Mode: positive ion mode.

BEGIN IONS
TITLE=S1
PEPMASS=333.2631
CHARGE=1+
81.0695 6 C6H9+
85.0627 6
85.1012 5 C6H13+
95.0882 8
97.1016 9 C7H13+
109.1021 8
113.0952 10 C7H13O+
121.1008 8 C9H13+
123.1169 7 C9H15+
127.1107 17 C8H15O+
135.1156 20 C10H15+
139.1124 6 C9H15O+
147.1143 6
149.1301 5
153.1282 8
165.1264 10 C11H17O+
169.1210 12 C10H17O2+
181.1586 11 C12H21O+
183.1384 17 C11H19O2+
187.1297 7
199.1341 5
201.1447 8
243.2110 5 C18H27+ loss of H10O5
261.2231 6
279.2299 100 C18H31O2+ loss of 3 H2O
280.2312 24
297.2399 21 C18H33O3+ loss of 2 H2O
333.2644 6 C18H37O5+ precursor
END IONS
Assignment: Ion C18H37O5+, likely [M+H]+ of C18H36O5; structure open. Class: Fatty Acyls. Elutes at 4.9 min.
Possible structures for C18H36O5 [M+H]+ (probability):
10,11,12-trihydroxyoctadecanoic acid, CCCCCCC(O)C(O)C(O)CCCCCCCCC(=O)O: 0.09
9,11,12-trihydroxyoctadecanoic acid, CCCCCCC(O)C(O)CC(O)CCCCCCCC(=O)O: 0.04
9,10,12-trihydroxyoctadecanoic acid, CCCCCCC(O)CC(O)C(O)CCCCCCCC(=O)O: 0.04
Isophloionolic acid, O=C(O)CCCCCCCC(O)C(O)CCCCCCCCO: 0.03
something else: 0.80

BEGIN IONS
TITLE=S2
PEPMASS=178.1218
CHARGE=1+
91.0532 15 C7H7+ loss of C4H9NO
96.0403 8
119.0489 50 C8H7O+ loss of C3H9N
158.9939 5
178.1211 100 C11H16NO+ precursor
END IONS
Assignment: Composition C11H16NO+; not identified further. Elutes at 6.7 min.

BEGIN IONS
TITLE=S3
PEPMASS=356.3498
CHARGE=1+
84.0907 4
87.0250 4
97.0993 3
111.1131 6
114.0895 3
131.0880 6
135.1158 4 C10H15+
139.1085 4
147.0846 7
149.1000 4
177.1668 3
184.1747 5
212.2028 4
254.2907 4
279.1924 4
295.2761 8
296.2983 4
303.3029 4 C22H39+ loss of 2 H2O + NH3
313.2913 7
314.2886 4
321.3139 11 C22H41O+ loss of H2O + NH3
331.2976 35
332.3059 18
333.3084 4
338.3404 100 C22H44NO+ loss of H2O
339.3428 17
350.3159 6
354.3215 15
END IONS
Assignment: Ion C22H46NO2+, likely [M+H]+ of C22H45NO2; structure open. Class: Fatty Acyls. Elutes at 7.2 min.

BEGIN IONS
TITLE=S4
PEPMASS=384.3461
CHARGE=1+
83.0870 7
97.0995 3
109.0648 5 C7H9O+
114.0900 3
122.1047 3
128.1057 4
135.1167 3
142.1237 5
149.1314 4 C11H17+
156.1343 6
173.1288 4
177.1587 4
227.2408 5
266.0951 4
284.1916 3
303.2994 9
303.9723 3
304.3078 4
321.3215 6
323.7990 5
333.7420 3
338.3431 100 C22H44NO+ loss of CH2O2
339.2884 3
339.3437 14
340.2986 3
356.1550 3
382.2970 2
382.3394 3
END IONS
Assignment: Composition C23H46NO3+; not identified further. Elutes at 7.7 min.

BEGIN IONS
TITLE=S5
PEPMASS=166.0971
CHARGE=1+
83.0605 5 C4H7N2+ loss of C4H5NO
84.0453 2
85.0389 2
107.0596 1
123.0899 1
124.0860 56 C6H10N3+ loss of C2H2O
125.0709 5 C6H9N2O+ loss of C2H3N
166.0965 100 C8H12N3O+ precursor
END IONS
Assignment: Ion C8H12N3O+, likely [M+H]+ of C8H11N3O; structure open. Class: Organonitrogen compounds. Elutes at 9.7 min.
Possible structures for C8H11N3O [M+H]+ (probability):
N-(4,6-dimethylpyrimidin-2-yl)acetamide, CC(=O)Nc1nc(C)cc(C)n1: 0.05
N-(2,5-dimethylpyrimidin-4-yl)acetamide, CC(=O)Nc1nc(C)ncc1C (in silico): 0.05
something else: 0.90

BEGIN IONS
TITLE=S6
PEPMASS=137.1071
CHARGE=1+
83.0573 4
95.0598 12 C5H7N2+ loss of C3H6
97.0753 8 C5H9N2+ loss of C3H4
137.1065 100 C8H13N2+ precursor
END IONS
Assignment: Ion C8H13N2+, likely [M+H]+ of C8H12N2; structure open. Elutes at 10.4 min.

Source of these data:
Mass spectrometer: maXis
Study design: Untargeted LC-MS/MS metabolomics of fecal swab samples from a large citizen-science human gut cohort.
Run type: blank
Dataset: AmericanGut3K dataset
Repository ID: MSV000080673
